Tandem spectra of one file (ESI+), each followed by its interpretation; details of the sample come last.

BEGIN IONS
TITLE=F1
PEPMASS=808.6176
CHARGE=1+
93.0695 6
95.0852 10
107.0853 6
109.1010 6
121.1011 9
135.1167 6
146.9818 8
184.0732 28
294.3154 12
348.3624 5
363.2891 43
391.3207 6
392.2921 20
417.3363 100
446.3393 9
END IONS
The ion is C47H87NO7P+. Class: Glycerophospholipids. Estimated probability 0.98. Retention time: 62.2 min.
Peaks:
m/z 93.0695 C7H9+
m/z 95.0852 C7H11+
m/z 107.0853 C8H11+
m/z 109.1010 C8H13+
m/z 121.1011 C9H13+
m/z 135.1167 C10H15+
m/z 184.0732 C5H15NO4P+
m/z 294.3154 C20H40N+
m/z 348.3624 C24H46N+
m/z 363.2891 C23H39O3+
m/z 391.3207 C25H43O3+
m/z 392.2921 C20H43NO4P+
m/z 417.3363 C27H45O3+
m/z 446.3393 C24H49NO4P+

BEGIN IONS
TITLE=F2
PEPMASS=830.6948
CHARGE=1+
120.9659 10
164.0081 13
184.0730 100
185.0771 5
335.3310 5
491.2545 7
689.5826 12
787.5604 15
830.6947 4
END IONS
Level 3: PC O-40:1 | C48H96NO7P | [M+H]+. Retention time: 62.8 min.
Peaks:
m/z 184.0730 C5H15NO4P+
m/z 335.3310 C23H43O+
m/z 689.5826 C40H82O6P+ (C8H15NO lost)
m/z 830.6947 precursor

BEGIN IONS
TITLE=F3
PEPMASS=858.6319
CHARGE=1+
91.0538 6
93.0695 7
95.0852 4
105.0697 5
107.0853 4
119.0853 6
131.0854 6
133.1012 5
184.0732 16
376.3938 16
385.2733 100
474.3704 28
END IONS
The ion is C51H89NO7P+. Class: Glycerophospholipids. Estimated probability 0.98. Retention time: 62.9 min.
Peaks:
m/z 91.0538 C7H7+
m/z 93.0695 C7H9+
m/z 95.0852 C7H11+
m/z 105.0697 C8H9+
m/z 107.0853 C8H11+
m/z 119.0853 C9H11+
m/z 131.0854 C10H11+
m/z 133.1012 C10H13+
m/z 184.0732 C5H15NO4P+
m/z 376.3938 C26H50N+
m/z 385.2733 C25H37O3+
m/z 474.3704 C26H53NO4P+

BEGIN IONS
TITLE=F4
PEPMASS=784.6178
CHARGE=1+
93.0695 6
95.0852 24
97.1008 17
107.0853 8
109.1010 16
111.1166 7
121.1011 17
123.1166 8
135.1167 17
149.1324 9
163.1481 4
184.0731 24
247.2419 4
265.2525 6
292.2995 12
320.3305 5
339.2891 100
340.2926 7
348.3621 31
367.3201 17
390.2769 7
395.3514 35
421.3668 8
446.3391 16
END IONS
Lipid PE O-40:3 (C45H86NO7P, [M+H]+); chains and positions are not fixed. Estimated probability 0.97. Retention time: 63.0 min.
Peaks:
m/z 93.0695 C7H9+
m/z 95.0852 C7H11+
m/z 97.1008 C7H13+
m/z 107.0853 C8H11+
m/z 109.1010 C8H13+
m/z 111.1166 C8H15+
m/z 121.1011 C9H13+
m/z 123.1166 C9H15+
m/z 135.1167 C10H15+
m/z 149.1324 C11H17+
m/z 163.1481 C12H19+
m/z 184.0731 C5H15NO4P+
m/z 247.2419 C18H31+
m/z 265.2525 C18H33O+
m/z 292.2995 C20H38N+
m/z 320.3305 C22H42N+
m/z 339.2891 C21H39O3+
m/z 348.3621 C24H46N+
m/z 367.3201 C23H43O3+
m/z 390.2769 C20H41NO4P+
m/z 395.3514 C25H47O3+
m/z 421.3668 C27H49O3+
m/z 446.3391 C24H49NO4P+

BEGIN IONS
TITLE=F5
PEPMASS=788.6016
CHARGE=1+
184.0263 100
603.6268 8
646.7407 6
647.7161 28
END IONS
No confident match or formula. Retention time: 63.3 min.

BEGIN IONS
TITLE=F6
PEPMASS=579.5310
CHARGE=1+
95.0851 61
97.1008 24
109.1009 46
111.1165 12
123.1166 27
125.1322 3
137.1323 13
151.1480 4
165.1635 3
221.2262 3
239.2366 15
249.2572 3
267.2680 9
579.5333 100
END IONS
The ion is C37H71O4+. Class: Glycerolipids. Estimated probability 1.00. Retention time: 63.3 min.
Peaks:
m/z 95.0851 C7H11+
m/z 97.1008 C7H13+
m/z 109.1009 C8H13+
m/z 111.1165 C8H15+
m/z 123.1166 C9H15+
m/z 125.1322 C9H17+
m/z 137.1323 C10H17+
m/z 151.1480 C11H19+
m/z 165.1635 C12H21+
m/z 221.2262 C16H29+
m/z 239.2366 C16H31O+
m/z 249.2572 C18H33+
m/z 267.2680 C18H35O+
m/z 579.5333 precursor

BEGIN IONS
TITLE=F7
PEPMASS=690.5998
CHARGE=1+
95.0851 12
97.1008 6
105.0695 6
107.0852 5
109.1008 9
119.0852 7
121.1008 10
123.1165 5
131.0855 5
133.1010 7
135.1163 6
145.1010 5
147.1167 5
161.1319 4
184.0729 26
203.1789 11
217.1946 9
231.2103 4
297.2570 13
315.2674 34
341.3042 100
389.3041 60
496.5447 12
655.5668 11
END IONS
[M+NH4]+ of DG 18:0_22:4, C43H76O5 (rule-based lipid annotation). Retention time: 63.4 min.
Peaks:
m/z 95.0851 C7H11+
m/z 97.1008 C7H13+
m/z 105.0695 C8H9+
m/z 107.0852 C8H11+
m/z 109.1008 C8H13+
m/z 119.0852 C9H11+
m/z 121.1008 C9H13+
m/z 123.1165 C9H15+
m/z 131.0855 C10H11+
m/z 133.1010 C10H13+
m/z 135.1163 C10H15+
m/z 145.1010 C11H13+
m/z 147.1167 C11H15+
m/z 161.1319 C12H17+
m/z 203.1789 C15H23+
m/z 217.1946 C16H25+
m/z 231.2103 C17H27+
m/z 297.2570 C22H33+
m/z 315.2674 C22H35O+
m/z 341.3042 C21H41O3+
m/z 389.3041 C25H41O3+
m/z 496.5447 C33H70NO+ (C10H10O4 lost)
m/z 655.5668 C43H75O4+ (H2O + NH3 lost)

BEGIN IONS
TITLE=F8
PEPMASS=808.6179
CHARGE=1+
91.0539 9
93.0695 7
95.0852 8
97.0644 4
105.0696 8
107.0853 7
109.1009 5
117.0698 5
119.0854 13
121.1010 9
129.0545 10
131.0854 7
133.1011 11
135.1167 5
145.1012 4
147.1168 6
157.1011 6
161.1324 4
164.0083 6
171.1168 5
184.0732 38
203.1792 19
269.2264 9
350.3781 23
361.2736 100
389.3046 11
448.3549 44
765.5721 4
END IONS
The ion is C47H87NO7P+. Class: Glycerophospholipids. Estimated probability 0.99. Retention time: 63.4 min.
Peaks:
m/z 91.0539 C7H7+
m/z 93.0695 C7H9+
m/z 95.0852 C7H11+
m/z 97.0644 C6H9O+
m/z 105.0696 C8H9+
m/z 107.0853 C8H11+
m/z 109.1009 C8H13+
m/z 117.0698 C9H9+
m/z 119.0854 C9H11+
m/z 121.1010 C9H13+
m/z 129.0545 C6H9O3+
m/z 131.0854 C10H11+
m/z 133.1011 C10H13+
m/z 135.1167 C10H15+
m/z 145.1012 C11H13+
m/z 147.1168 C11H15+
m/z 157.1011 C12H13+
m/z 161.1324 C12H17+
m/z 171.1168 C13H15+
m/z 184.0732 C5H15NO4P+
m/z 203.1792 C15H23+
m/z 269.2264 C20H29+
m/z 350.3781 C24H48N+
m/z 361.2736 C23H37O3+
m/z 389.3046 C25H41O3+
m/z 448.3549 C24H51NO4P+

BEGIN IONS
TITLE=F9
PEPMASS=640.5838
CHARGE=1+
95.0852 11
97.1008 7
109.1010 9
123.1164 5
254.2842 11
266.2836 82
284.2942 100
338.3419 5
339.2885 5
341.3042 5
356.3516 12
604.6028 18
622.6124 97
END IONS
The ion is C39H78NO5+. Class: Glycerolipids. Estimated probability 0.98. Retention time: 63.5 min.
Peaks:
m/z 95.0852 C7H11+
m/z 97.1008 C7H13+
m/z 109.1010 C8H13+
m/z 123.1164 C9H15+
m/z 254.2842 C17H36N+
m/z 266.2836 C18H36N+
m/z 284.2942 C18H38NO+
m/z 338.3419 C22H44NO+
m/z 339.2885 C21H39O3+
m/z 341.3042 C21H41O3+
m/z 356.3516 C22H46NO2+

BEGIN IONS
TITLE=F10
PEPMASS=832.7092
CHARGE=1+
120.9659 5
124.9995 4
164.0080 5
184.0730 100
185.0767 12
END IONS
ether phosphatidylcholine; PC O-40:0; C48H98NO7P; [M+H]+. Only the total of carbons and double bonds is known. Retention time: 63.5 min.
Peaks:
m/z 124.9995 C2H6O4P+
m/z 184.0730 C5H15NO4P+

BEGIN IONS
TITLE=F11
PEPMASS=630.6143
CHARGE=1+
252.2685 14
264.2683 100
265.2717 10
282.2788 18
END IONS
The ion is C42H80NO2+. Class: Sphingolipids. Estimated probability 1.00. Retention time: 63.8 min.
Peaks:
m/z 252.2685 C17H34N+
m/z 264.2683 C18H34N+
m/z 282.2788 C18H36NO+

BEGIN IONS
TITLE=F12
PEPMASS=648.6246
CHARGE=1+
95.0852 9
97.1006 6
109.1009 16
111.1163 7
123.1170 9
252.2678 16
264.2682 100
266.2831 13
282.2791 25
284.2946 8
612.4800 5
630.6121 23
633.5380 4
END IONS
ceramide; Cer 18:1;O2/24:1; C42H81NO3; [M+H]+. Double-bond positions are not determined. Retention time: 63.8 min.
Peaks:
m/z 95.0852 C7H11+
m/z 97.1006 C7H13+
m/z 109.1009 C8H13+
m/z 111.1163 C8H15+
m/z 123.1170 C9H15+
m/z 252.2678 C17H34N+
m/z 264.2682 C18H34N+
m/z 266.2831 C18H36N+
m/z 282.2791 C18H36NO+
m/z 284.2946 C18H38NO+

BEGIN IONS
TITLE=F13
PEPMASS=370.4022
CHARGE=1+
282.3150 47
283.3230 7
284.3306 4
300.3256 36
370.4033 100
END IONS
The ion is C24H52NO+. Class: Organonitrogen compounds. Estimated probability 0.99. Retention time: 64.0 min.
Peaks:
m/z 282.3150 C19H40N+ (C5H12O lost)
m/z 284.3306 C19H42N+ (C5H10O lost)
m/z 300.3256 C19H42NO+ (C5H10 lost)
m/z 370.4033 precursor

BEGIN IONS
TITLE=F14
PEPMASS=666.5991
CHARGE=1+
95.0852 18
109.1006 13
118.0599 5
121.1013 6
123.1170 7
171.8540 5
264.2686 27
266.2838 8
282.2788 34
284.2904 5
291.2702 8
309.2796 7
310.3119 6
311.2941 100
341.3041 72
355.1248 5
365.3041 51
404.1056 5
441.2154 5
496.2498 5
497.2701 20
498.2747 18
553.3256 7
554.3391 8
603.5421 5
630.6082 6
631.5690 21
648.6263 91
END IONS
The ion is C41H80NO5+. Class: Glycerolipids. Estimated probability 1.00. Retention time: 64.0 min.
Peaks:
m/z 95.0852 C7H11+
m/z 109.1006 C8H13+
m/z 121.1013 C9H13+
m/z 123.1170 C9H15+
m/z 264.2686 C18H34N+
m/z 266.2838 C18H36N+
m/z 282.2788 C18H36NO+
m/z 309.2796 C20H37O2+
m/z 311.2941 C20H39O2+
m/z 341.3041 C21H41O3+
m/z 365.3041 C23H41O3+

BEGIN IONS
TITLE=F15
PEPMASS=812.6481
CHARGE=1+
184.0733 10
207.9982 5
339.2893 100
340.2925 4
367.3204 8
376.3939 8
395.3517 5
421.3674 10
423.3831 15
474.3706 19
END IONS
C47H91NO7P+; most likely C47H90NO7P as [M+H]+. No structure assigned. Class: Glycerophospholipids. Estimated probability 0.99. Retention time: 65.0 min.
Peaks:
m/z 184.0733 C5H15NO4P+
m/z 339.2893 C21H39O3+
m/z 367.3204 C23H43O3+
m/z 376.3939 C26H50N+
m/z 395.3517 C25H47O3+
m/z 421.3674 C27H49O3+
m/z 423.3831 C27H51O3+
m/z 474.3706 C26H53NO4P+

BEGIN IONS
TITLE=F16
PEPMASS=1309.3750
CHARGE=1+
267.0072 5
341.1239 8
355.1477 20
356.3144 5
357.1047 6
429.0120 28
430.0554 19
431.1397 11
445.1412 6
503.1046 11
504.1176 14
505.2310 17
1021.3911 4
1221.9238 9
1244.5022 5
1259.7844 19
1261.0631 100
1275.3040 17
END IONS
Not annotated. Retention time: 65.6 min.

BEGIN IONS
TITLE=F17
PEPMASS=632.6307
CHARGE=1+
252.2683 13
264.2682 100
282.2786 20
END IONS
Head-group and chain ions give ceramide: Cer 18:1;O2/24:0, C42H83NO3, [M+H-H2O]+. Retention time: 65.7 min.
Peaks:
m/z 252.2683 C17H34N+
m/z 264.2682 C18H34N+
m/z 282.2786 C18H36NO+

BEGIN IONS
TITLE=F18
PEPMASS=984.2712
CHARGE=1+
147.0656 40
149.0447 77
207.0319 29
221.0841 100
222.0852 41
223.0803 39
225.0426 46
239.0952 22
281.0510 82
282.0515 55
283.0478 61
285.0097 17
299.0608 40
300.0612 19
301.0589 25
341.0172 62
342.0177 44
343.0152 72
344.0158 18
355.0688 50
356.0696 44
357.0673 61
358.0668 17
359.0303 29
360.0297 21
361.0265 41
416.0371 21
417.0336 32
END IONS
No confident match or formula. Retention time: 67.4 min.

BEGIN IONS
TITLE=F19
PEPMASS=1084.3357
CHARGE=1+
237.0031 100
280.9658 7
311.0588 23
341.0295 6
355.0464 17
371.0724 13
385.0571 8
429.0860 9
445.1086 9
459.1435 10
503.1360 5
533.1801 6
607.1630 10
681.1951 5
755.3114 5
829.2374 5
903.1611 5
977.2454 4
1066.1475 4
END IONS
No confident match or formula. Retention time: 67.5 min.

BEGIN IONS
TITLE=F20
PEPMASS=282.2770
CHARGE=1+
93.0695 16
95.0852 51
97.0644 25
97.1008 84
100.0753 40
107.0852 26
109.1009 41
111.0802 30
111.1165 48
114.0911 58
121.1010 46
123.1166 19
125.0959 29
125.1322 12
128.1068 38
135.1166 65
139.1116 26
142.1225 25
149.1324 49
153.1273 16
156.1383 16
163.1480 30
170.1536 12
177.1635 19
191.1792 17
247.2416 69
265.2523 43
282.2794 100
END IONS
C18H35NO, seen as [M+H]+: FA 18:1 amide. Class: fatty acid amide. Retention time: 67.8 min.
Peaks:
m/z 93.0695 C7H9+ (C11H27NO lost)
m/z 95.0852 C7H11+ (C11H25NO lost)
m/z 97.0644 C6H9O+ (C12H27N lost)
m/z 97.1008 C7H13+ (C11H23NO lost)
m/z 100.0753 C5H10NO+ (C13H26 lost)
m/z 107.0852 C8H11+ (C10H25NO lost)
m/z 109.1009 C8H13+ (C10H23NO lost)
m/z 111.0802 C7H11O+ (C11H25N lost)
m/z 111.1165 C8H15+ (C10H21NO lost)
m/z 114.0911 C6H12NO+ (C12H24 lost)
m/z 121.1010 C9H13+ (C9H23NO lost)
m/z 123.1166 C9H15+ (C9H21NO lost)
m/z 125.0959 C8H13O+ (C10H23N lost)
m/z 125.1322 C9H17+ (C9H19NO lost)
m/z 128.1068 C7H14NO+ (C11H22 lost)
m/z 135.1166 C10H15+ (C8H21NO lost)
m/z 139.1116 C9H15O+ (C9H21N lost)
m/z 142.1225 C8H16NO+ (C10H20 lost)
m/z 149.1324 C11H17+ (C7H19NO lost)
m/z 153.1273 C10H17O+ (C8H19N lost)
m/z 156.1383 C9H18NO+ (C9H18 lost)
m/z 170.1536 C10H20NO+ (C8H16 lost)
m/z 247.2416 C18H31+ (H2O + NH3 lost)
m/z 265.2523 C18H33O+ (NH3 lost)
m/z 282.2794 precursor

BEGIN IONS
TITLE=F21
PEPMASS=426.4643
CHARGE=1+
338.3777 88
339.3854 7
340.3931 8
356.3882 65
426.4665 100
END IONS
The ion is C28H60NO+. Class: Organonitrogen compounds. Estimated probability 0.98. Retention time: 68.2 min.
Peaks:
m/z 338.3777 C23H48N+ (C5H12O lost)
m/z 340.3931 C23H50N+ (C5H10O lost)
m/z 356.3882 C23H50NO+ (C5H10 lost)
m/z 426.4665 precursor

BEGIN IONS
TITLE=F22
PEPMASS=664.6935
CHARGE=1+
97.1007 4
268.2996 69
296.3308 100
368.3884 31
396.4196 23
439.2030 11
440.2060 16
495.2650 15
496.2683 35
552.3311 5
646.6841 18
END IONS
C44H90NO2+; most likely C44H89NO2 as [M+H]+. No structure assigned. Estimated probability 0.94. Retention time: 68.4 min.
Possible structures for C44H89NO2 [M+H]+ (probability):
CCCCCCCCCCCCCCCCCCCCCCCC(=O)NC(C)C(O)CCCCCCCCCCCCCCCCC (in silico): 0.06
N-[(2S,3R)-3-hydroxyoctadecan-2-yl]hexacosanamide, CCCCCCCCCCCCCCCCCCCCCCCCCC(=O)NC(C)C(O)CCCCCCCCCCCCCCC: 0.06
CCCCCCCCCCCCCCCCCCCCCCCC(=O)NC(CCC)C(O)CCCCCCCCCCCCCCC (in silico): 0.03
CCCCCCCCCCCCCCCCCCCCCCCC(=O)NC(CO)CCCCCCCCCCCCCCCCCC (in silico): 0.03
other: 0.82
Peaks:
m/z 97.1007 C7H13+
m/z 268.2996 C18H38N+
m/z 296.3308 C20H42N+
m/z 368.3884 C24H50NO+
m/z 396.4196 C26H54NO+
m/z 646.6841 C44H88NO+ (H2O lost)

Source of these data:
Species: Homo sapiens
MS platform: LTQ Orbitrap Velos
Run details: treatment: MERS-CoV expressing RFP infection; method: lipidomics, positive mode; time: 12 hours; material: Calu-3 2B4 cells
Project: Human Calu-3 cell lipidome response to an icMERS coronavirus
